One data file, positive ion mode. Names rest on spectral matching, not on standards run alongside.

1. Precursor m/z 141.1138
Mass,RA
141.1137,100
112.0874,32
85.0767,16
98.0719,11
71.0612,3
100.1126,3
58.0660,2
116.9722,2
Neutral formula C6H12N4 ([M+H]+); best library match Methenamine, SMILES C1N2CN3CN1CN(C2)C3. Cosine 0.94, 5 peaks. Observed at 40.1 min.
Fragment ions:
  58.0660 C3H8N+
  71.0612 C3H7N2+
  85.0767 C4H9N2+
  98.0719 C4H8N3+
  112.0874 C5H10N3+
  141.1137 C6H13N4+ precursor

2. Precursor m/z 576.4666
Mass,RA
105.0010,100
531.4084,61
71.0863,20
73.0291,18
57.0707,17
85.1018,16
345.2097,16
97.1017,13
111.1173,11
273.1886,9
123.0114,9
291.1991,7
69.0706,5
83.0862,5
C32H66NO5S+; most likely C32H62O5S as [M+NH4]+. No structure assigned. Class: Carboxylic acids and derivatives. Estimated probability 0.90. Observed at 40.3 min.
Chance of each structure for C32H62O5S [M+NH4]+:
  CCCCCCCCCCCCCCOC(=O)CCS(=O)CCC(=O)OCCCCCCCCCCCC (in silico) 0.20
  something else 0.80
Fragment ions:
  57.0707 C4H9+
  69.0706 C5H9+
  71.0863 C5H11+
  73.0291 C3H5O2+
  83.0862 C6H11+
  85.1018 C6H13+
  97.1017 C7H13+
  105.0010 C3H5O2S+
  111.1173 C8H15+
  123.0114 C3H7O3S+
  273.1886 C15H29O2S+
  291.1991 C15H31O3S+
  531.4084 C30H59O5S+

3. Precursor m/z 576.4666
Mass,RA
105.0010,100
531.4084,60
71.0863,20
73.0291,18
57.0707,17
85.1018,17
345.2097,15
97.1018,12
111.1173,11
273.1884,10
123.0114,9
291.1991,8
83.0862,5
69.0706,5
C32H66NO5S+; most likely C32H62O5S as [M+NH4]+. No structure assigned. Estimated probability 0.90. Observed at 40.6 min.
Chance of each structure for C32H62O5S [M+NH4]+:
  CCCCCCCCCCCCCCOC(=O)CCS(=O)CCC(=O)OCCCCCCCCCCCC (in silico) 0.20
  something else 0.80
Fragment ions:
  57.0707 C4H9+
  69.0706 C5H9+
  71.0863 C5H11+
  73.0291 C3H5O2+
  83.0862 C6H11+
  85.1018 C6H13+
  97.1018 C7H13+
  105.0010 C3H5O2S+
  111.1173 C8H15+
  123.0114 C3H7O3S+
  273.1884 C15H29O2S+
  291.1991 C15H31O3S+
  531.4084 C30H59O5S+

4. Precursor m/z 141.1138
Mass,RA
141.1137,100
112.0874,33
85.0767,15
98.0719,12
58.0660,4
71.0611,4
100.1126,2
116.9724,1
Neutral formula C6H12N4 ([M+H]+); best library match Methenamine, SMILES C1N2CN3CN(C2)CN1C3. Belongs to Triazinanes. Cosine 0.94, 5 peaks. Observed at 40.2 min.
Fragment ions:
  58.0660 C3H8N+
  71.0611 C3H7N2+
  85.0767 C4H9N2+
  98.0719 C4H8N3+
  112.0874 C5H10N3+
  141.1137 C6H13N4+ precursor

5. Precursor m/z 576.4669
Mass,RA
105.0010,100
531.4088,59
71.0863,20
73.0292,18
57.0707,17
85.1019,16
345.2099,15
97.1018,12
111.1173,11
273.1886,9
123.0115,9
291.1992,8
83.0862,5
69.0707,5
C32H66NO5S+; most likely C32H62O5S as [M+NH4]+. No structure assigned. Estimated probability 0.90. Observed at 40.1 min.
Chance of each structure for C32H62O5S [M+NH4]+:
  CCCCCCCCCCCCCCOC(=O)CCS(=O)CCC(=O)OCCCCCCCCCCCC (in silico) 0.20
  something else 0.80
Fragment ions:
  57.0707 C4H9+
  69.0707 C5H9+
  71.0863 C5H11+
  73.0292 C3H5O2+
  83.0862 C6H11+
  85.1019 C6H13+
  97.1018 C7H13+
  105.0010 C3H5O2S+
  111.1173 C8H15+
  123.0115 C3H7O3S+
  273.1886 C15H29O2S+
  291.1992 C15H31O3S+
  531.4088 C30H59O5S+

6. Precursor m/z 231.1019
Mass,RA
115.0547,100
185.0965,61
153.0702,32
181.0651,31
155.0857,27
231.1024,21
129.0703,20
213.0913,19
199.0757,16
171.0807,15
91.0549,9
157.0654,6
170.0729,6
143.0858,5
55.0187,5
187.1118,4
Kawain, C14H14O3, [M+H]+, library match (level 2). SMILES C(=Cc1ccccc1)C1CC(OC)=CC(=O)O1. Class: Phenylpropanoids and polyketides > Kavalactones. Observed at 40.5 min.
Fragment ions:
  55.0187 C3H3O+
  91.0549 C7H7+ benzyl/tropylium
  115.0547 C9H7+
  129.0703 C10H9+
  143.0858 C11H11+
  153.0702 C12H9+
  155.0857 C12H11+
  157.0654 C11H9O+
  171.0807 C12H11O+
  181.0651 C13H9O+
  185.0965 C13H13O+
  187.1118 C13H15O+
  199.0757 C13H11O2+
  213.0913 C14H13O2+
  231.1024 C14H15O3+ precursor

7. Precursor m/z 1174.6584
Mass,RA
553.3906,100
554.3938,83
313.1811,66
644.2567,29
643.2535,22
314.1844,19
Not annotated. Observed at 40.3 min.

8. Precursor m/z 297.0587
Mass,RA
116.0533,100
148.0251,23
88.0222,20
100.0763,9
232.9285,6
[M+H]+, C10H20N2S4, CCN(CC)C(=S)SSC(=S)N(CC)CC, Disulfiram [level 2]. Compound class: Organic nitrogen compounds / Organonitrogen compounds. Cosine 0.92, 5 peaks. Observed at 40.5 min.

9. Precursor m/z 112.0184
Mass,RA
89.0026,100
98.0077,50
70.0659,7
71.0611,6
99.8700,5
No annotation. Observed at 40.6 min.

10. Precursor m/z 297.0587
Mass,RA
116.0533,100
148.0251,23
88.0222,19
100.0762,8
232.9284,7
[M+H]+ of Disulfiram (C10H20N2S4); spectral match. CCN(CC)C(=S)SSC(=S)N(CC)CC. Compound class: Organic nitrogen compounds > Organonitrogen compounds. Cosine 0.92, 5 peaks. Observed at 40.3 min.

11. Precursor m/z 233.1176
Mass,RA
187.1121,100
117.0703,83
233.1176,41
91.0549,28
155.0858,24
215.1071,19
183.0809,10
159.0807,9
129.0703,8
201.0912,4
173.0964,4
[M+H]+, C14H16O3, COC1=CC(=O)OC(CCc2ccccc2)C1, Dihydrokavain [level 2]. Observed at 40.5 min.
Fragment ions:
  91.0549 C7H7+ benzyl/tropylium
  117.0703 C9H9+
  129.0703 C10H9+
  155.0858 C12H11+
  159.0807 C11H11O+
  173.0964 C12H13O+
  183.0809 C13H11O+
  187.1121 C13H15O+
  201.0912 C13H13O2+
  215.1071 C14H15O2+
  233.1176 C14H17O3+ precursor

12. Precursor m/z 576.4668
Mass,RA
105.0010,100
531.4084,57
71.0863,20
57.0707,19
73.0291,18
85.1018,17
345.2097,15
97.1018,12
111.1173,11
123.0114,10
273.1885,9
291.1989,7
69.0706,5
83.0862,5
C32H66NO5S+; most likely C32H62O5S as [M+NH4]+. No structure assigned. Class: Carboxylic acids and derivatives. Estimated probability 0.90. Observed at 40.2 min.
Chance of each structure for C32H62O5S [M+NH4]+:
  CCCCCCCCCCCCCCOC(=O)CCS(=O)CCC(=O)OCCCCCCCCCCCC (in silico) 0.20
  something else 0.80
Fragment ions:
  57.0707 C4H9+
  69.0706 C5H9+
  71.0863 C5H11+
  73.0291 C3H5O2+
  83.0862 C6H11+
  85.1018 C6H13+
  97.1018 C7H13+
  105.0010 C3H5O2S+
  111.1173 C8H15+
  123.0114 C3H7O3S+
  273.1885 C15H29O2S+
  291.1989 C15H31O3S+
  531.4084 C30H59O5S+

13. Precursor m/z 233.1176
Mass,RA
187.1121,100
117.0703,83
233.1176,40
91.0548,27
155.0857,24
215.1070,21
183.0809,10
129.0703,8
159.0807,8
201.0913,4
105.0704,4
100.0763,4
Level 2: Dihydrokavain | C14H16O3 | [M+H]+ | C1(OC)=CC(=O)OC(CCc2ccccc2)C1. (Phenylpropanoids and polyketides / Kavalactones). Observed at 40.3 min.
Fragment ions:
  91.0548 C7H7+ benzyl/tropylium
  105.0704 C8H9+ (*CCc1ccccc1)
  117.0703 C9H9+
  129.0703 C10H9+
  155.0857 C12H11+
  159.0807 C11H11O+
  183.0809 C13H11O+
  187.1121 C13H15O+
  201.0913 C13H13O2+
  215.1070 C14H15O2+
  233.1176 C14H17O3+ precursor

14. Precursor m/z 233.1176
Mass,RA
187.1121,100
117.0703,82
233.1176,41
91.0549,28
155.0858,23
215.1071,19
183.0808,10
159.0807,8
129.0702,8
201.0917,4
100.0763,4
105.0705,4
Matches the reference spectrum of Dihydrokavain. Formula C14H16O3, ion [M+H]+, structure c1(CCC2CC(OC)=CC(=O)O2)ccccc1. Belongs to Kavalactones. Observed at 40.2 min.
Fragment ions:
  91.0549 C7H7+ benzyl/tropylium
  105.0705 C8H9+ (*CCc1ccccc1)
  117.0703 C9H9+
  129.0702 C10H9+
  155.0858 C12H11+
  159.0807 C11H11O+
  183.0808 C13H11O+
  187.1121 C13H15O+
  201.0917 C13H13O2+
  215.1071 C14H15O2+
  233.1176 C14H17O3+ precursor

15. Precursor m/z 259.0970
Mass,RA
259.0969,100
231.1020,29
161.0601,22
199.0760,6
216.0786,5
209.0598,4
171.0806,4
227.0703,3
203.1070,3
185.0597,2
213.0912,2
Putatively Yangonin (C15H14O4, [M+H]+): COc1ccc(C=Cc2cc(OC)cc(=O)o2)cc1. Compound class: Phenylpropanoids and polyketides / Kavalactones. Observed at 40.1 min.
Fragment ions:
  161.0601 C10H9O2+
  171.0806 C12H11O+
  185.0597 C12H9O2+
  199.0760 C13H11O2+
  203.1070 C13H15O2+
  209.0598 C14H9O2+
  213.0912 C14H13O2+
  216.0786 C13H12O3+•
  227.0703 C14H11O3+
  231.1020 C14H15O3+
  259.0969 C15H15O4+ precursor

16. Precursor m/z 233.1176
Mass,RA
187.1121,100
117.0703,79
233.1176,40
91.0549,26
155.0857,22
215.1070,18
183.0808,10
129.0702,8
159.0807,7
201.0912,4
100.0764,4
Level 2: Dihydrokavain | C14H16O3 | [M+H]+ | COC1=CC(=O)OC(CCc2ccccc2)C1. Class: Phenylpropanoids and polyketides > Kavalactones. Observed at 40.4 min.
Fragment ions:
  91.0549 C7H7+ benzyl/tropylium
  117.0703 C9H9+
  129.0702 C10H9+
  155.0857 C12H11+
  159.0807 C11H11O+
  183.0808 C13H11O+
  187.1121 C13H15O+
  201.0912 C13H13O2+
  215.1070 C14H15O2+
  233.1176 C14H17O3+ precursor

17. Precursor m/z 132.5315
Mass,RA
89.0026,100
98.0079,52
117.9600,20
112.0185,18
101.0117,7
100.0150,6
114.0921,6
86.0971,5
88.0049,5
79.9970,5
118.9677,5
Unknown. Observed at 40.4 min.

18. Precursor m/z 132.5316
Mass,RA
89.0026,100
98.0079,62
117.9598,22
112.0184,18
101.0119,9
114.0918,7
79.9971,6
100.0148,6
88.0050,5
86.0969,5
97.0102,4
Unknown. Observed at 40.5 min.

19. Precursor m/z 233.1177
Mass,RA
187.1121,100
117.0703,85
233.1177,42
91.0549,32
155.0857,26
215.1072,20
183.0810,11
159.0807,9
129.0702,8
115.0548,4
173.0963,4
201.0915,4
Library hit: Dihydrokavain; C14H16O3; [M+H]+; COC1=CC(=O)OC(CCc2ccccc2)C1. (Kavalactones). Observed at 40.0 min.
Fragment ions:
  91.0549 C7H7+ benzyl/tropylium
  115.0548 C9H7+
  117.0703 C9H9+
  129.0702 C10H9+
  155.0857 C12H11+
  159.0807 C11H11O+
  173.0963 C12H13O+
  183.0810 C13H11O+
  187.1121 C13H15O+
  201.0915 C13H13O2+
  215.1072 C14H15O2+
  233.1177 C14H17O3+ precursor

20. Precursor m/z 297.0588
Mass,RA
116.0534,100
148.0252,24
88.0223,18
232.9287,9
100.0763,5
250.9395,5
Neutral formula C10H20N2S4 ([M+H]+); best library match Disulfiram, SMILES CCN(CC)C(=S)SSC(=S)N(CC)CC. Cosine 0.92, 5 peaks. Observed at 40.0 min.

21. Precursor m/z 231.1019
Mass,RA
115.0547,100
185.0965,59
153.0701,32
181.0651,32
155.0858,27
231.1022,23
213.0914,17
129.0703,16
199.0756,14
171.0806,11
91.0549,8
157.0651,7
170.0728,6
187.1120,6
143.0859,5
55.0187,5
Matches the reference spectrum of Kawain. Formula C14H14O3, ion [M+H]+, structure COC1=CC(=O)OC(C=Cc2ccccc2)C1. Observed at 40.2 min.
Fragment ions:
  55.0187 C3H3O+
  91.0549 C7H7+ benzyl/tropylium
  115.0547 C9H7+
  129.0703 C10H9+
  143.0859 C11H11+
  153.0701 C12H9+
  155.0858 C12H11+
  157.0651 C11H9O+
  171.0806 C12H11O+
  181.0651 C13H9O+
  185.0965 C13H13O+
  187.1120 C13H15O+
  199.0756 C13H11O2+
  213.0914 C14H13O2+
  231.1022 C14H15O3+ precursor

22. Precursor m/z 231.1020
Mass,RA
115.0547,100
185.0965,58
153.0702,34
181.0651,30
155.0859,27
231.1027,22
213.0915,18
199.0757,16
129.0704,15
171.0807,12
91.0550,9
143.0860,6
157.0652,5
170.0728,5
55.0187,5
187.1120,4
Neutral formula C14H14O3 ([M+H]+); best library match Kawain, SMILES COC1=CC(=O)OC(C=Cc2ccccc2)C1. Observed at 40.1 min.
Fragment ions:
  55.0187 C3H3O+
  91.0550 C7H7+ benzyl/tropylium
  115.0547 C9H7+
  129.0704 C10H9+
  143.0860 C11H11+
  153.0702 C12H9+
  155.0859 C12H11+
  157.0652 C11H9O+
  171.0807 C12H11O+
  181.0651 C13H9O+
  185.0965 C13H13O+
  187.1120 C13H15O+
  199.0757 C13H11O2+
  213.0915 C14H13O2+
  231.1027 C14H15O3+ precursor

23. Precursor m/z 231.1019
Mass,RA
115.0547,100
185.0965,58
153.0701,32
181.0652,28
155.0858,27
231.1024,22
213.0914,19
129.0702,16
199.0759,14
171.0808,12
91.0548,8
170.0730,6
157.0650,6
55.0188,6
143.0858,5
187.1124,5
Putatively Kawain (C14H14O3, [M+H]+): COC1=CC(=O)OC(C=Cc2ccccc2)C1. Compound class: Kavalactones. Observed at 40.4 min.
Fragment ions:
  55.0188 C3H3O+
  91.0548 C7H7+ benzyl/tropylium
  115.0547 C9H7+
  129.0702 C10H9+
  143.0858 C11H11+
  153.0701 C12H9+
  155.0858 C12H11+
  157.0650 C11H9O+
  171.0808 C12H11O+
  181.0652 C13H9O+
  185.0965 C13H13O+
  187.1124 C13H15O+
  199.0759 C13H11O2+
  213.0914 C14H13O2+
  231.1024 C14H15O3+ precursor

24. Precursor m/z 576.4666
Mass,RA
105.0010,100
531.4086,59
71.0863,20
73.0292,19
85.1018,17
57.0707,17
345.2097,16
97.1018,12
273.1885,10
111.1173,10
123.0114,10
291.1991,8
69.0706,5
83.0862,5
C32H66NO5S+; most likely C32H62O5S as [M+NH4]+. No structure assigned. Class: Carboxylic acids and derivatives. Estimated probability 0.90. Observed at 40.4 min.
Chance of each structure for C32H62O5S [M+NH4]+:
  CCCCCCCCCCCCCCOC(=O)CCS(=O)CCC(=O)OCCCCCCCCCCCC (in silico) 0.20
  something else 0.80
Fragment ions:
  57.0707 C4H9+
  69.0706 C5H9+
  71.0863 C5H11+
  73.0292 C3H5O2+
  83.0862 C6H11+
  85.1018 C6H13+
  97.1018 C7H13+
  105.0010 C3H5O2S+
  111.1173 C8H15+
  123.0114 C3H7O3S+
  273.1885 C15H29O2S+
  291.1991 C15H31O3S+
  531.4086 C30H59O5S+

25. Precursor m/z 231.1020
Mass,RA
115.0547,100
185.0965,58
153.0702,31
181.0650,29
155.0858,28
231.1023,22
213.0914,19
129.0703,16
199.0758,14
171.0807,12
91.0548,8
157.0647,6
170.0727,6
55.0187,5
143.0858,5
Putatively Kawain (C14H14O3, [M+H]+): COC1=CC(=O)OC(C=Cc2ccccc2)C1. Compound class: Phenylpropanoids and polyketides / Kavalactones. Observed at 40.3 min.
Fragment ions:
  55.0187 C3H3O+
  91.0548 C7H7+ benzyl/tropylium
  115.0547 C9H7+
  129.0703 C10H9+
  143.0858 C11H11+
  153.0702 C12H9+
  155.0858 C12H11+
  157.0647 C11H9O+
  171.0807 C12H11O+
  181.0650 C13H9O+
  185.0965 C13H13O+
  199.0758 C13H11O2+
  213.0914 C14H13O2+
  231.1023 C14H15O3+ precursor

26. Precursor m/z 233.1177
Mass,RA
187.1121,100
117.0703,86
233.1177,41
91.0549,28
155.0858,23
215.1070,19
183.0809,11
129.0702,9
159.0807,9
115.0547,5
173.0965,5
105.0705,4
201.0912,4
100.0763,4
[M+H]+, C14H16O3, COC1=CC(=O)OC(CCc2ccccc2)C1, Dihydrokavain [level 2]. (Kavalactones). Observed at 40.1 min.
Fragment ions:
  91.0549 C7H7+ benzyl/tropylium
  105.0705 C8H9+ (*CCc1ccccc1)
  115.0547 C9H7+
  117.0703 C9H9+
  129.0702 C10H9+
  155.0858 C12H11+
  159.0807 C11H11O+
  173.0965 C12H13O+
  183.0809 C13H11O+
  187.1121 C13H15O+
  201.0912 C13H13O2+
  215.1070 C14H15O2+
  233.1177 C14H17O3+ precursor

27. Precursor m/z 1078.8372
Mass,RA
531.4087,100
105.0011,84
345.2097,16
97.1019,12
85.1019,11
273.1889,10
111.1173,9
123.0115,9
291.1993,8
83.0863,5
Unassigned. Observed at 40.1 min.

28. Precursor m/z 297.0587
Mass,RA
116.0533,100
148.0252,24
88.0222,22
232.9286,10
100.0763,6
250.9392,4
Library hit: Disulfiram; C10H20N2S4; [M+H]+; CCN(CC)C(=S)SSC(=S)N(CC)CC. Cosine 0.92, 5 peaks. Observed at 40.1 min.

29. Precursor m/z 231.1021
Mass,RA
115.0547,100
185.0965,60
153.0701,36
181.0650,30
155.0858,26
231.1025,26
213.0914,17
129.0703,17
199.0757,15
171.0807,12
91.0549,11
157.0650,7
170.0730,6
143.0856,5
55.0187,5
[M+H]+, C14H14O3, COC1=CC(=O)OC(C=Cc2ccccc2)C1, Kawain [level 2]. Observed at 40.0 min.
Fragment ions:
  55.0187 C3H3O+
  91.0549 C7H7+ benzyl/tropylium
  115.0547 C9H7+
  129.0703 C10H9+
  143.0856 C11H11+
  153.0701 C12H9+
  155.0858 C12H11+
  157.0650 C11H9O+
  171.0807 C12H11O+
  181.0650 C13H9O+
  185.0965 C13H13O+
  199.0757 C13H11O2+
  213.0914 C14H13O2+
  231.1025 C14H15O3+ precursor

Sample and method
Species: Piper sarmentosum
Instrument: Q Exactive
Study design: Leaf and stem tissues of five Piper species were profiled by untargeted mass spectrometry to chemotype them. Two cultivars of Piper methysticum are included. The design compares plant organs and species.
Run details: material: stem
Study: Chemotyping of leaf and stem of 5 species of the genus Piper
